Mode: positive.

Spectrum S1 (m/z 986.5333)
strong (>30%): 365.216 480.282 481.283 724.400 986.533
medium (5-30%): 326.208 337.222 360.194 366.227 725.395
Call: Ion C51H72N9O11+, likely [M+H]+ of C51H71N9O11; structure open. RT = 5.1 min.
Structure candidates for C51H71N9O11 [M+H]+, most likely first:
- CCC(C)C(NC(=O)C1CCCN1C(=O)CNC(=O)C1CCCN1C(=O)C(Cc1ccccc1)NC(=O)C1CCCN1C(=O)C(Cc1ccc(O)cc1)NC(=O)C(N)C(C)C)C(=O)N1CCCC1C(=O)O: 0.52
- CC(C)CC(NC(=O)C1CCCN1C(=O)CNC(=O)C1CCCN1C(=O)C(Cc1ccccc1)NC(=O)C1CCCN1C(=O)C(Cc1ccc(O)cc1)NC(=O)C(N)C(C)C)C(=O)N1CCCC1C(=O)O (in silico): 0.03
- none of these: 0.45

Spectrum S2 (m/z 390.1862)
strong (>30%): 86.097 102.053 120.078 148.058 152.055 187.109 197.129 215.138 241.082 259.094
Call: Ion C16H28N3O8+, likely [M+H]+ of C16H27N3O8; structure open. RT = 0.6 min.
Structure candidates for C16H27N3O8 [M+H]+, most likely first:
- Leu-Glu-Glu, CC(C)CC(N)C(=O)NC(CCC(=O)O)C(=O)NC(CCC(=O)O)C(=O)O: 0.07
- Ile-Glu-Glu, CCC(C)C(N)C(=O)NC(CCC(=O)O)C(=O)NC(CCC(=O)O)C(=O)O: 0.05
- none of these: 0.88
Fragment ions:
- 241.082 C10H13N2O5+ (C6H15NO3 lost)
- 215.138 C10H19N2O3+ (C6H9NO5 lost)
- 197.129 C10H17N2O2+ (C6H11NO6 lost)
- 152.055 C4H10NO5+
- 86.097 C5H12N+

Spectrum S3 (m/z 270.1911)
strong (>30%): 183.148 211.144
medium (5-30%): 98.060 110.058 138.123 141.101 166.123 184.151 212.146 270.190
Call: Ion C12H24N5O2+, likely [M+H]+ of C12H23N5O2; structure open. RT = 0.9 min.
Structure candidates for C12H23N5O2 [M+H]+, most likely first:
- cyclo(L-Leu-Arg), CC(C)CC1NC(=O)C(CCCNC(=N)N)NC1=O: 0.44
- CCC(C)C1NC(=O)C(CCCNC(=N)N)NC1=O (in silico): 0.07
- none of these: 0.49
Fragment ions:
- 270.190 precursor
- 211.144 C11H19N2O2+ (CH5N3 lost)
- 183.148 C10H19N2O+ (C2H5N3O lost)
- 166.123 C10H16NO+ (C2H8N4O lost)
- 141.101 C7H13N2O+ (C5H11N3O lost)
- 98.060 C5H8NO+ (C7H16N4O lost)

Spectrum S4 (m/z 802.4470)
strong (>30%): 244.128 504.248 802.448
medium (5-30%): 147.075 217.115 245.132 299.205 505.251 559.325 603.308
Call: Ion C38H60N9O10+, likely [M+H]+ of C38H59N9O10; structure open. RT = 2.7 min.
Structure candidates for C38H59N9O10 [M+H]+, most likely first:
- CC(NC(=O)C(N)CCCCN)C(=O)NC(C(=O)N1CCCC1C(=O)NC(Cc1ccc(O)cc1)C(=O)N1CCCC1C(=O)NC(CCC(N)=O)C(=O)O)C(C)C: 0.52
- CC(N)C(=O)NC(CCCCN)C(=O)NC(C(=O)N1CCCC1C(=O)NC(Cc1ccc(O)cc1)C(=O)N1CCCC1C(=O)NC(CCC(N)=O)C(=O)O)C(C)C (in silico): 0.04
- none of these: 0.44
Fragment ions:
- 802.448 precursor
- 299.205 C14H27N4O3+
- 147.075 C5H11N2O3+

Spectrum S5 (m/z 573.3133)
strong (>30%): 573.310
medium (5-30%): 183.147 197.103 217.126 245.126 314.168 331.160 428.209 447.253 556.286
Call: Ion C27H41N8O6+, likely [M+H]+ of C27H40N8O6; structure open. RT = 3.1 min.
Fragment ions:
- 573.310 precursor
- 556.286 C27H38N7O6+ (NH3 lost)
- 428.209 C25H26N5O2+ (C2H15N3O4 lost)
- 197.103 C8H13N4O2+

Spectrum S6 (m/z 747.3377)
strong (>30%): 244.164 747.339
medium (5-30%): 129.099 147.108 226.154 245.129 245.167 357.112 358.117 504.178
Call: C38H45F2N8O6+ fits the precursor and fragments; [M+H]+ of C38H44F2N8O6. Structure not assigned. RT = 4.5 min.
Fragment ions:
- 747.339 precursor
- 244.164 C11H22N3O3+

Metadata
Organism: Staphylococcus aureus
Mass spectrometer: impact
Study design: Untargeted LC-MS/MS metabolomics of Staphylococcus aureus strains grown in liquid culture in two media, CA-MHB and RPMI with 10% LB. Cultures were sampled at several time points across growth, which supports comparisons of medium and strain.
Method: positive polarity, MS2
Time: 1.50 h
Strain: D712
Medium: RPMI + 10% LB
Study: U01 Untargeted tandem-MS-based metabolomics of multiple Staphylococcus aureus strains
